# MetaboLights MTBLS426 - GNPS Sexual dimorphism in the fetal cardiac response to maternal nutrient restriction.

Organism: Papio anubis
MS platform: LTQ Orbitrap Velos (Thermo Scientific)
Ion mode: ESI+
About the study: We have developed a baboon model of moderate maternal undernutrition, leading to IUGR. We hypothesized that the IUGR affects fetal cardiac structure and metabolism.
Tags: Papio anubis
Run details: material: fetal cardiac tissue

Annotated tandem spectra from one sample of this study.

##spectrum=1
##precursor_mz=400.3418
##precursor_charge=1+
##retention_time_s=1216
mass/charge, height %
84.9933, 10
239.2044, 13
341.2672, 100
The ion is C23H46NO4+. Likely class: Fatty Acyls.
Annotated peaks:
  341.2672 C20H37O4+ (C3H9N lost)

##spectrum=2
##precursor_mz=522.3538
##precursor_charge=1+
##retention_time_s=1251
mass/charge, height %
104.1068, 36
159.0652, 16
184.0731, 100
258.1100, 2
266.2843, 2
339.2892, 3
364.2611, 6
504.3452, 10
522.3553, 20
Lipid: LPC 18:1 (C26H52NO7P, [M+H]+).
Annotated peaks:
  522.3553 precursor
  504.3452 C26H51NO6P+ (H2O lost)
  364.2611 C18H39NO4P+
  184.0731 C5H15NO4P+
  159.0652 C7H11O4+
  104.1068 C5H14NO+

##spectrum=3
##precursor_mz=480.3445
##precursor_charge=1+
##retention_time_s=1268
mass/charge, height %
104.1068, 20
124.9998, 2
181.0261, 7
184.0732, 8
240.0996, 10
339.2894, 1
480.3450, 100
Ion C24H51NO6P+, likely [M+H]+ of C24H50NO6P; structure open. Likely class: Glycerophospholipids.
Annotated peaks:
  480.3450 precursor
  240.0996 C8H19NO5P+
  184.0732 C5H15NO4P+
  181.0261 C5H10O5P+
  124.9998 C2H6O4P+
  104.1068 C5H14NO+

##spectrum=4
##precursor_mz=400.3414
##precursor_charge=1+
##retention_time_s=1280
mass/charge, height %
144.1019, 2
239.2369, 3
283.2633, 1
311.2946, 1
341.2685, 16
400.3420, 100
The ion is C23H46NO4+. Likely class: Fatty Acyls.
Annotated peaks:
  400.3420 precursor
  341.2685 C20H37O4+ (C3H9N lost)
  311.2946 C20H39O2+ (C3H7NO2 lost)
  283.2633 C18H35O2+
  239.2369 C16H31O+
  144.1019 C7H14NO2+

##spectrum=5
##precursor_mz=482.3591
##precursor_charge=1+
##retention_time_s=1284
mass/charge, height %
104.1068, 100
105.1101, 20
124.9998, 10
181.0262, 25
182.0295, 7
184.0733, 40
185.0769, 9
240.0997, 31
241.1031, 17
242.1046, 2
LPC O-16:0, C24H52NO6P, [M+H]+ (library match). (ether lysophosphatidylcholine).
Annotated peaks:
  240.0997 C8H19NO5P+
  184.0733 C5H15NO4P+
  181.0262 C5H10O5P+
  124.9998 C2H6O4P+
  104.1068 C5H14NO+

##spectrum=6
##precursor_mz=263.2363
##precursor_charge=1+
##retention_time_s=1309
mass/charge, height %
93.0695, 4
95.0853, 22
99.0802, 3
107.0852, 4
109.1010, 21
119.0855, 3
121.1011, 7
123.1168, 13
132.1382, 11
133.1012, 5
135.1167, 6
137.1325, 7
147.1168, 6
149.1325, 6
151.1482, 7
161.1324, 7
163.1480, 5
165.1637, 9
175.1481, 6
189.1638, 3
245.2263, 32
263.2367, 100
The ion is C18H31O+. Likely class: Fatty Acyls.
Annotated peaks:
  263.2367 precursor
  245.2263 C18H29+ (H2O lost)
  189.1638 C14H21+ (C4H10O lost)
  175.1481 C13H19+ (C5H12O lost)
  165.1637 C12H21+ (C6H10O lost)
  163.1480 C12H19+
  161.1324 C12H17+
  151.1482 C11H19+
  149.1325 C11H17+
  147.1168 C11H15+
  137.1325 C10H17+
  135.1167 C10H15+
  133.1012 C10H13+
  123.1168 C9H15+
  121.1011 C9H13+
  119.0855 C9H11+
  109.1010 C8H13+
  107.0852 C8H11+
  99.0802 C6H11O+
  95.0853 C7H11+
  93.0695 C7H9+

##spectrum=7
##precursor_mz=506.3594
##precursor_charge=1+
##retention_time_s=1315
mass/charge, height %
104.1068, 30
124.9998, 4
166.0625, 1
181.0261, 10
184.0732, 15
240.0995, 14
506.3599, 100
[M+H]+ of LPC O-18:2, C26H52NO6P.
Annotated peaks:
  506.3599 precursor
  240.0995 C8H19NO5P+
  184.0732 C5H15NO4P+
  181.0261 C5H10O5P+
  124.9998 C2H6O4P+
  104.1068 C5H14NO+

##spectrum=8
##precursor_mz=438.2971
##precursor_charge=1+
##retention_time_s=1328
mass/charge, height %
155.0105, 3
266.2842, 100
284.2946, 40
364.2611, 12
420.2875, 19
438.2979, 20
C21H44NO6P, seen as [M+H]+: LPE O-16:1. Double-bond position and branching are not determined. Class: ether lysophosphatidylethanolamine.
Annotated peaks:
  438.2979 precursor
  420.2875 C21H43NO5P+ (H2O lost)
  364.2611 C18H39NO4P+ (C3H6O2 lost)
  284.2946 C18H38NO+
  266.2842 C18H36N+
  155.0105 C3H8O5P+

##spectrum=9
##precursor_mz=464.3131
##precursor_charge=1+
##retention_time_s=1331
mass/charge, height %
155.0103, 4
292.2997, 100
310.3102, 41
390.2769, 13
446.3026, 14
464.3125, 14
[M+H]+ of LPE O-18:2, C23H46NO6P.
Annotated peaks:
  464.3125 precursor
  446.3026 C23H45NO5P+ (H2O lost)
  390.2769 C20H41NO4P+ (C3H6O2 lost)
  310.3102 C20H40NO+
  292.2997 C20H38N+

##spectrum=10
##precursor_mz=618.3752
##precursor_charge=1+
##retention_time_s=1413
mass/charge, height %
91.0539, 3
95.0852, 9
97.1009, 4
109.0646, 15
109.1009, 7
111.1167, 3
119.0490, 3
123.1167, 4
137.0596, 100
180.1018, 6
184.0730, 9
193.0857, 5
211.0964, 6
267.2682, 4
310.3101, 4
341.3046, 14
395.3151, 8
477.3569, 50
The ion is C31H57NO9P+. Likely class: Glycerophospholipids.
Annotated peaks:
  477.3569 C29H49O5+
  395.3151 C24H43O4+
  341.3046 C21H41O3+
  211.0964 C11H15O4+
  193.0857 C11H13O3+
  184.0730 C5H15NO4P+
  180.1018 C10H14NO2+
  137.0596 C8H9O2+
  123.1167 C9H15+
  109.1009 C8H13+
  109.0646 C7H9O+
  97.1009 C7H13+
  95.0852 C7H11+

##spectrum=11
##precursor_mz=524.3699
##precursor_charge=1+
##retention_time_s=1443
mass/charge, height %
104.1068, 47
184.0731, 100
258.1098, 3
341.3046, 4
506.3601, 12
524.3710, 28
LPC 18:0, C26H54NO7P, [M+H]+; lysophosphatidylcholine by its class-specific fragments. Branching and the place of the chain on the backbone are not determined.
Annotated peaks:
  524.3710 precursor
  506.3601 C26H53NO6P+ (H2O lost)
  184.0731 C5H15NO4P+
  104.1068 C5H14NO+

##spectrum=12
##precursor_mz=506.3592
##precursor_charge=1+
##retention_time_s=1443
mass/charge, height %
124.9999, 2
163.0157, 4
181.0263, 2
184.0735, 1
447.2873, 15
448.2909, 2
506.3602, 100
C26H52NO6P, seen as [M+H]+: LPC O-18:2. Compound class: ether lysophosphatidylcholine.
Annotated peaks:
  506.3602 precursor
  447.2873 C23H44O6P+ (C3H9N lost)
  184.0735 C5H15NO4P+
  181.0263 C5H10O5P+
  163.0157 C5H8O4P+
  124.9999 C2H6O4P+

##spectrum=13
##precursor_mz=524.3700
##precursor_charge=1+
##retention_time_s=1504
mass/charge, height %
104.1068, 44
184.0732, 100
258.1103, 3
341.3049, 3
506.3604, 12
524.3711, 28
[M+H]+ of LPC 18:0, C26H54NO7P (rule-based lipid annotation).
Annotated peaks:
  524.3711 precursor
  506.3604 C26H53NO6P+ (H2O lost)
  184.0732 C5H15NO4P+
  104.1068 C5H14NO+

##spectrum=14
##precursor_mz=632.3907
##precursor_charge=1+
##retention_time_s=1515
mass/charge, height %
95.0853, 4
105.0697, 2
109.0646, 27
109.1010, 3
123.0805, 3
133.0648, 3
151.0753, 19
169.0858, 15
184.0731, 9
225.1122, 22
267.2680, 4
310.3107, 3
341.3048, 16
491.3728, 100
The ion is C32H59NO9P+. Likely class: Glycerophospholipids.
Annotated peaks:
  491.3728 C30H51O5+
  341.3048 C21H41O3+
  225.1122 C12H17O4+
  184.0731 C5H15NO4P+
  169.0858 C9H13O3+
  151.0753 C9H11O2+
  109.0646 C7H9O+

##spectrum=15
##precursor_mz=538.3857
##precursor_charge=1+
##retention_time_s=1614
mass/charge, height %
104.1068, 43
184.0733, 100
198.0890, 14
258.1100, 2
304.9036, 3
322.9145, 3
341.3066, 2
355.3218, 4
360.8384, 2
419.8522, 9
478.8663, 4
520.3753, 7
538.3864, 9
Level 3: LPC 19:0 | C27H56NO7P | [M+H]+. Branching and the place of the chain on the backbone are not determined.
Annotated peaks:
  538.3864 precursor
  520.3753 C27H55NO6P+ (H2O lost)
  198.0890 C6H17NO4P+
  184.0733 C5H15NO4P+
  104.1068 C5H14NO+

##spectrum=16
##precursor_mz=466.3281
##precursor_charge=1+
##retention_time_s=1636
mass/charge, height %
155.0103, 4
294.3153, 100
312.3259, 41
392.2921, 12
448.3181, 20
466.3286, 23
Ion C23H49NO6P+, likely [M+H]+ of C23H48NO6P; structure open. Likely class: Glycerophospholipids.
Annotated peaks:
  466.3286 precursor
  448.3181 C23H47NO5P+ (H2O lost)
  392.2921 C20H43NO4P+ (C3H6O2 lost)
  312.3259 C20H42NO+
  294.3153 C20H40N+

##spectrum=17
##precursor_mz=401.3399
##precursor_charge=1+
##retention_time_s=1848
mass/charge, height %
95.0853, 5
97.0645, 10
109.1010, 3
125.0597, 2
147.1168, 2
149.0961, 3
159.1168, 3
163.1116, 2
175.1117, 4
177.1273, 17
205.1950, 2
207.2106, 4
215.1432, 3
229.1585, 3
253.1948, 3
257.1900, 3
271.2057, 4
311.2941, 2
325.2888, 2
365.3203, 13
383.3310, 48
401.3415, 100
Level 3: C27H44O2 | [M+H]+ | 7-alpha-hydroxy-4-cholesten-3-one or isomer | CC(C)CCCC(C)C1CCC2C3C(O)CC4=CC(=O)CCC4(C)C3CCC12C The isomer 7alpha-Hydroxy-4-cholesten-3-one (CC(C)CCCC(C)C1CCC2C3C(O)C=C4CC(=O)CCC4(C)C3CCC12C) fits about as well. Compound class: Lipids and lipid-like molecules / Steroids and steroid derivatives.
Annotated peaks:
  401.3415 precursor
  383.3310 C27H43O+ (H2O lost)
  365.3203 C27H41+ (2 H2O lost)
  325.2888 C24H37+ (C3H8O2 lost)
  271.2057 C19H27O+
  257.1900 C18H25O+
  229.1585 C16H21O+
  207.2106 C15H27+
  205.1950 C15H25+
  177.1273 C12H17O+
  175.1117 C12H15O+
  163.1116 C11H15O+
  149.0961 C10H13O+
  125.0597 C7H9O2+
  109.1010 C8H13+
  97.0645 C6H9O+
  95.0853 C7H11+

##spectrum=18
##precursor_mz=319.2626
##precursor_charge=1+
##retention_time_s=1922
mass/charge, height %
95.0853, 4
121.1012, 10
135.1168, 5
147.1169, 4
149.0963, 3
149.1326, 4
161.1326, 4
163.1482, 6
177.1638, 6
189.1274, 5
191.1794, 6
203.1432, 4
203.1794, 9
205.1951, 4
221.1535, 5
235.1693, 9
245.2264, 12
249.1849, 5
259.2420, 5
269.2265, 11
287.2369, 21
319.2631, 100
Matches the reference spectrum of FA 20:4 methyl ester: C21H34O2, ion [M+H]+. (fatty acid ester).
Annotated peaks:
  319.2631 precursor
  287.2369 C20H31O+ (CH4O lost)
  269.2265 C20H29+ (CH6O2 lost)
  259.2420 C19H31+ (C2H4O2 lost)
  249.1849 C16H25O2+ (C5H10 lost)
  245.2264 C18H29+ (C3H6O2 lost)
  235.1693 C15H23O2+ (C6H12 lost)
  221.1535 C14H21O2+ (C7H14 lost)
  205.1951 C15H25+
  203.1794 C15H23+
  203.1432 C14H19O+
  191.1794 C14H23+
  189.1274 C13H17O+
  177.1638 C13H21+
  163.1482 C12H19+
  161.1326 C12H17+
  149.1326 C11H17+
  149.0963 C10H13O+
  147.1169 C11H15+
  135.1168 C10H15+
  121.1012 C9H13+
  95.0853 C7H11+

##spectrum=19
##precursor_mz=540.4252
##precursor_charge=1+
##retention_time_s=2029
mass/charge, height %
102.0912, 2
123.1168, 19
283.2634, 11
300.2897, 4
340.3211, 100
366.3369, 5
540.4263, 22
Ion C31H58NO6+, likely [M+H]+ of C31H57NO6; structure open. Likely class: Fatty Acyls.
Ranked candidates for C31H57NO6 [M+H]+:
  CCCCCCCCCCCCCCCC(=O)OCCN1C(C)(C)CC(OC(=O)CCC(=O)O)CC1(C)C (in silico): 0.22
  something else: 0.78
Annotated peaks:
  540.4263 precursor
  366.3369 C23H44NO2+
  340.3211 C21H42NO2+
  300.2897 C18H38NO2+
  283.2634 C18H35O2+
  123.1168 C9H15+

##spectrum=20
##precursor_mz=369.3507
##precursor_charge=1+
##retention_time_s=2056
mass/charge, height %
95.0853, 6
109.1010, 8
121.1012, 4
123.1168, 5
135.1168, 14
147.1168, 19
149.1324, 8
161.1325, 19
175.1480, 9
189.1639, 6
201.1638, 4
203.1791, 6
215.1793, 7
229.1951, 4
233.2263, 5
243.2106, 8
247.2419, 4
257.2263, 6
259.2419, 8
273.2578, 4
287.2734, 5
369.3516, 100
The ion is C27H45+. Likely class: Steroids and steroid derivatives.
Annotated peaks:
  369.3516 precursor
  287.2734 C21H35+ (C6H10 lost)
  273.2578 C20H33+ (C7H12 lost)
  259.2419 C19H31+
  257.2263 C19H29+
  247.2419 C18H31+
  243.2106 C18H27+
  233.2263 C17H29+
  229.1951 C17H25+
  215.1793 C16H23+
  203.1791 C15H23+
  201.1638 C15H21+
  189.1639 C14H21+
  175.1480 C13H19+
  161.1325 C12H17+
  149.1324 C11H17+
  147.1168 C11H15+
  135.1168 C10H15+
  123.1168 C9H15+
  121.1012 C9H13+
  109.1010 C8H13+
  95.0853 C7H11+

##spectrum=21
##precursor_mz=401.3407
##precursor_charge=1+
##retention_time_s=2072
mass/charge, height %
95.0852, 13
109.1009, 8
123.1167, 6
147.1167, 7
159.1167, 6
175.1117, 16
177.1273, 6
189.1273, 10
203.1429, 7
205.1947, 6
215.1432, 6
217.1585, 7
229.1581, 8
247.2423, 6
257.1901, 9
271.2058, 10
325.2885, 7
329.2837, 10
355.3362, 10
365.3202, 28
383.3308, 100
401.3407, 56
The ion is C27H45O2+. Likely class: Steroids and steroid derivatives.
Annotated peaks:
  401.3407 precursor
  383.3308 C27H43O+ (H2O lost)
  365.3202 C27H41+ (2 H2O lost)
  355.3362 C26H43+ (CH2O2 lost)
  329.2837 C23H37O+ (C4H8O lost)
  325.2885 C24H37+ (C3H8O2 lost)
  271.2058 C19H27O+
  257.1901 C18H25O+
  247.2423 C18H31+
  229.1581 C16H21O+
  217.1585 C15H21O+
  215.1432 C15H19O+
  205.1947 C15H25+
  203.1429 C14H19O+
  189.1273 C13H17O+
  177.1273 C12H17O+
  175.1117 C12H15O+
  159.1167 C12H15+
  147.1167 C11H15+
  123.1167 C9H15+
  109.1009 C8H13+
  95.0852 C7H11+

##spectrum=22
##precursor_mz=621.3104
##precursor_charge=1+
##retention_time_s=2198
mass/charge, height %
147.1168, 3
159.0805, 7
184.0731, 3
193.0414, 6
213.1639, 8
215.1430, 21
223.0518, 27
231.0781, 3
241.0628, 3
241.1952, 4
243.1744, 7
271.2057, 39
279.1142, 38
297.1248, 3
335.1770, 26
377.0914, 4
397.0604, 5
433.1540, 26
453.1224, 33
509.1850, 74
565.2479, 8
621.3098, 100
Ion C33H51O7P2+, likely [M+H]+ of C33H50O7P2; structure open. Likely class: Benzene and substituted derivatives.
Ranked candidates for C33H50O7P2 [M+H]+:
  CC(C)(C)c1ccc(OP2OCC3(CO2)COP(=O)(Oc2ccc(C(C)(C)C)cc2C(C)(C)C)OC3)c(C(C)(C)C)c1: 0.30
  CC(C)(C)c1ccc(OP2(=O)OCC3(CO2)COP(=O)(c2ccc(C(C)(C)C)cc2C(C)(C)C)OC3)c(C(C)(C)C)c1 (in silico): 0.04
  something else: 0.66
Annotated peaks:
  621.3098 precursor
  565.2479 C29H43O7P2+ (C4H8 lost)
  509.1850 C25H35O7P2+
  453.1224 C21H27O7P2+
  433.1540 C19H31O7P2+
  397.0604 C17H19O7P2+
  377.0914 C15H23O7P2+
  335.1770 C19H28O3P+
  297.1248 C15H22O4P+
  279.1142 C15H20O3P+
  271.2057 C19H27O+
  243.1744 C17H23O+
  241.1952 C18H25+
  241.0628 C11H14O4P+
  223.0518 C11H12O3P+
  215.1430 C15H19O+
  213.1639 C16H21+
  159.0805 C11H11O+
  147.1168 C11H15+

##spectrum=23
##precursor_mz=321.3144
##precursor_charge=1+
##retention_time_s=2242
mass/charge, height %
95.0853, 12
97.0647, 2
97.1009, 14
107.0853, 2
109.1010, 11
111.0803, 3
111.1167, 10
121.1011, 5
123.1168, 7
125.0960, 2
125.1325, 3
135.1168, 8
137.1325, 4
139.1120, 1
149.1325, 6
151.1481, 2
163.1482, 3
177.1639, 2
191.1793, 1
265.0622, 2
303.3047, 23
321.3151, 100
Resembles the [M+H-H2O]+ spectrum of Lactobacillic acid (CCCCCCC1CC1CCCCCCCCCC(=O)O, m/z 279.2682); the precursor differs by +C3H6. That gives C22H41O+.
Annotated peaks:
  321.3151 precursor
  303.3047 C22H39+ (H2O lost)
  191.1793 C14H23+
  177.1639 C13H21+
  163.1482 C12H19+
  151.1481 C11H19+
  149.1325 C11H17+
  139.1120 C9H15O+
  137.1325 C10H17+
  135.1168 C10H15+
  125.1325 C9H17+
  125.0960 C8H13O+
  123.1168 C9H15+
  121.1011 C9H13+
  111.1167 C8H15+
  111.0803 C7H11O+
  109.1010 C8H13+
  107.0853 C8H11+
  97.1009 C7H13+
  97.0647 C6H9O+
  95.0853 C7H11+

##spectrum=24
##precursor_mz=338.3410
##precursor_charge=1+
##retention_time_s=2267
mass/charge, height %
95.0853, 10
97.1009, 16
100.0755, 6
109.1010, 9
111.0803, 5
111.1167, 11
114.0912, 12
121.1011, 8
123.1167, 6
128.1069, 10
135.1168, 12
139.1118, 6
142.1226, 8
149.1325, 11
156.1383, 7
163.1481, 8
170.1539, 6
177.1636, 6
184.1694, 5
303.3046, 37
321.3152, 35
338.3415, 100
C22H43NO, seen as [M+H]+: FA 22:1 amide. Belongs to fatty acid amide.
Annotated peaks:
  338.3415 precursor
  321.3152 C22H41O+ (NH3 lost)
  303.3046 C22H39+ (H2O + NH3 lost)
  184.1694 C11H22NO+
  177.1636 C13H21+
  170.1539 C10H20NO+
  163.1481 C12H19+
  156.1383 C9H18NO+
  149.1325 C11H17+
  142.1226 C8H16NO+
  139.1118 C9H15O+
  135.1168 C10H15+
  128.1069 C7H14NO+
  123.1167 C9H15+
  121.1011 C9H13+
  114.0912 C6H12NO+
  111.1167 C8H15+
  109.1010 C8H13+
  97.1009 C7H13+

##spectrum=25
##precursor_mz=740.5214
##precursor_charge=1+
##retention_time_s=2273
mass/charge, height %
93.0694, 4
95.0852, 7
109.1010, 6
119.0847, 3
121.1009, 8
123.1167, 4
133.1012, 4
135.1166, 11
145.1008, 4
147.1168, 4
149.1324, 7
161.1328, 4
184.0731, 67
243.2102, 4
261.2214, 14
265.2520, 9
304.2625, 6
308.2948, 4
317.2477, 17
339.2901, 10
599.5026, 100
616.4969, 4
The ion is C41H75NO8P+. Likely class: Glycerophospholipids.
Annotated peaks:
  599.5026 C39H67O4+
  339.2901 C21H39O3+
  317.2477 C21H33O2+
  304.2625 C20H34NO+
  265.2520 C18H33O+
  261.2214 C18H29O+
  243.2102 C18H27+
  184.0731 C5H15NO4P+
  161.1328 C12H17+
  149.1324 C11H17+
  135.1166 C10H15+
  133.1012 C10H13+
  121.1009 C9H13+
  109.1010 C8H13+
  95.0852 C7H11+
  93.0694 C7H9+
